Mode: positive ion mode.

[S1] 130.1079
Abundant: 71.060 [C3H7N2+]
Less abundant: 68.024 85.050 88.087 [C3H10N3+] 113.081
Low abundance: 72.063 83.060 96.056 114.083 130.110 [precursor]
Result: C4H12N5+; most likely C4H11N5 as [M+H]+. No structure assigned. Likely class: Organonitrogen compounds. (p = 1.00). Eluted at 14 s.

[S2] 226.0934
Abundant: 152.056 [C5H6N5O+ from *n1cnc2c(O)nc(N)nc21]
Less abundant: 110.034 [C4H4N3O+] 114.065 [C4H8N3O+] 135.030 [C5H3N4O+] 153.040 [C5H5N4O2+]
Low abundance: 70.063 134.045 136.030 142.086 169.034
Result: [M+H]+ of C8H11N5O3: Acyclovir, Nc1nc(O)c2ncn(COCCO)c2n1. Likely class: Imidazopyrimidines. (p = 0.92). Eluted at 19 s.
Possible structures for C8H11N5O3 [M+H]+ (probability): Acyclovir, Nc1nc(O)c2ncn(COCCO)c2n1 (0.92) | other (0.08)

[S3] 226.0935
Abundant: 152.056 [C5H6N5O+ protonated guanine]
Less abundant: 135.030 [C5H3N4O+] 153.041 [C5H5N4O2+]
Low abundance: 110.034 [C4H4N3O+] 142.086
Result: Putatively Acyclovir (C8H11N5O3, [M+H]+): Nc1nc2c(ncn2COCCO)c(=O)[nH]1. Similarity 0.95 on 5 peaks. Eluted at 21 s.

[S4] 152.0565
Abundant: 135.029 [C5H3N4O+]
Less abundant: 110.035 [C4H4N3O+] 136.036 152.057 [precursor]
Low abundance: 80.024 82.040 107.034 108.044 109.051 [C4H5N4+] 110.059
Result: [M+H]+ of guanine (C5H5N5O); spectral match. Nc1nc(=O)c2[nH]cnc2[nH]1 Alternative with the same formula: Isoguanine (Nc1nc(=O)[nH]c2nc[nH]c12). (Imidazopyrimidines). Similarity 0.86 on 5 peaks. Co-elutes with S2, which gives this ion as a fragment: possibly formed in the source. Eluted at 21 s.

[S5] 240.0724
Abundant: 152.056 [C5H6N5O+]
Less abundant: 135.030 [C5H3N4O+] 153.040
Low abundance: 110.034 [C4H4N3O+] 122.035 [C5H4N3O+] 136.031 140.045 196.096
Result: [M+H]+ of C8H9N5O4. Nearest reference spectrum 9-Carboxymethoxymethylguanine, Nc1nc(=O)c2ncn(COCC(=O)O)c2[nH]1; the fit is partial, so an isomer is as likely. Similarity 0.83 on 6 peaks. Eluted at 23 s.

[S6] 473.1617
Abundant: 248.075 [C8H11N5NaO3+]
Less abundant: 152.056 [C5H6N5O+] 174.038 249.076
Low abundance: 226.093 [C8H12N5O3+] 262.055 287.099 309.081
Result: The ion is C16H22N10NaO6+. Likely class: Imidazopyrimidines. (p = 0.97). Eluted at 24 s.

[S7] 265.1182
Abundant: 84.044 [C4H6NO+] 130.050 [C5H8NO3+]
Less abundant: 91.054 [C7H7+] 136.075 [C8H10NO+] 145.064
Low abundance: 129.066 [C5H9N2O2+] 131.052 147.075 165.053 191.069
Result: Level 3: C13H16N2O4 | [M+H]+ | Phenylacetylglutamine or isomer | NC(=O)CCC(NC(=O)Cc1ccccc1)C(=O)O. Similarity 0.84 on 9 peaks. Eluted at 26 s.

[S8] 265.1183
Abundant: 130.049 [C5H8NO3+ from *C(CCC(N)=O)C(=O)O]
Less abundant: 84.044 [C4H6NO+] 91.054 [C7H7+ benzyl/tropylium] 136.075 [C8H10NO+ from *NC(=O)Cc1ccccc1] 145.064
Low abundance: 92.057 129.066 [C5H9N2O2+] 131.052 165.053 191.069
Result: C13H16N2O4, seen as [M+H]+. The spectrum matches Phenylacetylglutamine, NC(=O)CCC(NC(=O)Cc1ccccc1)C(=O)O (MSI level 2). Isomers are not excluded. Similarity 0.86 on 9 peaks. Eluted at 27 s.

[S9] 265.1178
Abundant: 130.049 [C5H8NO3+ from *C(CCC(N)=O)C(=O)O]
Less abundant: 84.044 [C4H6NO+] 91.054 [C7H7+ benzyl/tropylium] 136.075 [C8H10NO+ from *NC(=O)Cc1ccccc1]
Low abundance: 92.057 129.064 [C5H9N2O2+] 131.052 145.064 147.077 [C5H11N2O3+ from *NC(CCC(N)=O)C(=O)O] 191.070
Result: Phenylacetylglutamine, C13H16N2O4, [M+H]+, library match (level 2). SMILES NC(=O)CCC(NC(=O)Cc1ccccc1)C(=O)O. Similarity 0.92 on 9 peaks. Eluted at 33 s.

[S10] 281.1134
Abundant: 107.049 [C7H7O+] 130.049 [C5H8NO3+]
Less abundant: 84.044 [C4H6NO+] 114.065 120.080 [C8H10N+] 152.070 [C8H10NO2+] 178.125
Low abundance: 116.106 133.063 [C9H9O+] 147.078
Result: C13H17N2O5+; most likely C13H16N2O5 as [M+H]+. No structure assigned. Likely class: Carboxylic acids and derivatives. (p = 0.94). Eluted at 39 s.
Possible structures for C13H16N2O5 [M+H]+ (probability): NC(=O)CCC(NC(=O)Cc1ccc(O)cc1)C(=O)O (in silico) (0.21) | 3-hydroxyphenylacetoylglutamine, NC(=O)CCC(NC(=O)Cc1cccc(O)c1)C(=O)O (0.08) | other (0.71)

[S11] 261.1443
Abundant: 84.044 [C4H6NO+] 130.049 [C5H8NO3+]
Less abundant: 91.053 [C7H7+] 102.054 [C4H8NO2+] 157.075 [C10H9N2+]
Low abundance: 83.057 86.096 [C5H12N+] 132.044 [C8H6NO+] 136.077 158.061
Result: C11H21N2O5+; most likely C11H20N2O5 as [M+H]+. No structure assigned. (p = 0.94). Eluted at 46 s.

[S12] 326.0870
Abundant: 132.044 [C8H6NO+]
Less abundant: 130.049 [C5H8NO3+] 134.060 [C8H8NO+] 152.070 [C8H10NO2+]
Low abundance: 105.034 133.048 135.065 147.077 150.055 [C8H8NO2+] 233.038
Result: The ion is C14H16NO8+. (p = 0.95). Eluted at 47 s.

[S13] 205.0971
Abundant: 118.065 [C8H8N+ from *c1c[nH]c2ccccc12] 146.060 [C9H8NO+]
Less abundant: 115.054 [C9H7+] 117.058 130.065 [C9H8N+ indolylmethyl (quinolinium)] 132.079 142.065 [C10H8N+] 143.072 [C10H9N+•] 144.080 [C10H10N+] 170.058
Result: Level 2: Tryptophan | C11H12N2O2 | [M+H]+ | NC(Cc1c[nH]c2ccccc12)C(=O)O. Eluted at 53 s.

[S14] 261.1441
Abundant: 84.045 [C4H6NO+] 91.054 [C7H7+] 130.050 [C5H8NO3+]
Less abundant: 86.097 [C5H12N+] 136.074 [C8H10NO+] 157.076 [C10H9N2+] 175.089 198.113
Low abundance: 98.060 [C5H8NO+] 158.059 [C10H8NO+]
Result: C11H21N2O5+; most likely C11H20N2O5 as [M+H]+. No structure assigned. Likely class: Carboxylic acids and derivatives. (p = 0.94). Eluted at 55 s.

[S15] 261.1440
Abundant: 84.044 [C4H6NO+] 130.049 [C5H8NO3+]
Less abundant: 86.096 [C5H12N+] 91.054 [C7H7+] 98.060 [C5H8NO+] 132.043 [C8H6NO+] 157.075 [C10H9N2+] 158.061 198.115
Low abundance: 175.085 [C10H11N2O+]
Result: C11H21N2O5+; most likely C11H20N2O5 as [M+H]+. No structure assigned. Likely class: Carboxylic acids and derivatives. (p = 0.93). Eluted at 57 s.

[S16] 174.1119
Abundant: 100.075 [C5H10NO+]
Less abundant: 101.059 [C5H9O2+]
Low abundance: 79.055 101.077 146.060
Result: C8H16NO3+; most likely C8H15NO3 as [M+H]+. No structure assigned. (p = 0.92). Eluted at 57 s.
Possible structures for C8H15NO3 [M+H]+ (probability): methyl 3-morpholin-4-ylpropanoate, COC(=O)CCN1CCOCC1 (0.12) | other (0.88)

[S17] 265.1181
Abundant: 91.054 [C7H7+ benzyl/tropylium] 130.049 [C5H8NO3+ from *C(CCC(N)=O)C(=O)O]
Less abundant: 84.044 [C4H6NO+] 136.075 [C8H10NO+ from *NC(=O)Cc1ccccc1] 145.064
Low abundance: 83.060 [C4H7N2+] 129.065 [C5H9N2O2+] 147.076 [C5H11N2O3+ from *NC(CCC(N)=O)C(=O)O] 165.054 191.070
Result: Level 2: Phenylacetylglutamine | C13H16N2O4 | [M+H]+ | NC(=O)CCC(NC(=O)Cc1ccccc1)C(=O)O. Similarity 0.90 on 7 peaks. Eluted at 64 s.

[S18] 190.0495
Abundant: 162.055 [C9H8NO2+]
Less abundant: 116.048 [C8H6N+] 144.044 [C9H6NO+] 163.057
Low abundance: 89.038 [C7H5+] 91.054 117.056 123.064 146.058 160.075
Result: [M+H]+ of C10H7NO3. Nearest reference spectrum Kynurenic acid, C(=O)(O)c1cc(=O)c2ccccc2[nH]1; the fit is partial, so an isomer is as likely. Could also be 1-oxo-1,2-dihydroisoquinoline-3-carboxylic acid (O=C(O)c1cc2ccccc2c(=O)[nH]1). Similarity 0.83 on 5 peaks. Eluted at 67 s.

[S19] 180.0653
Abundant: 105.034 [C7H5O+]
Less abundant: 77.038 [C6H5+] 95.049 [C6H7O+]
Low abundance: 106.038 124.051
Result: The ion is C9H10NO3+. Another ion of the same compound would help confirm this. (p = 0.98). Eluted at 68 s.

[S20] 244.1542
Abundant: 85.028 [C4H5O2+]
Less abundant: 84.044 [C4H6NO+] 109.028 [C6H5O2+] 144.081 [C10H10N+] 146.060 [C9H8NO+]
Low abundance: 105.033 [C7H5O+] 118.062 130.050 [C5H8NO3+] 144.101 [C7H14NO2+] 188.072
Result: The ion is C12H22NO4+. Likely class: Fatty Acyls. (p = 1.00). Eluted at 74 s.

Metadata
Organism: Homo sapiens
Mass spectrometer: maXis
Study design: Human urine from 10 individuals was aliquoted in biological triplicates and stored under five different conditions. The study compares how storage method affects the urine metabolome.
Material: urine
Treatment: storage in freezer for 3 months
Project: Urine Storage Study 5.16.22
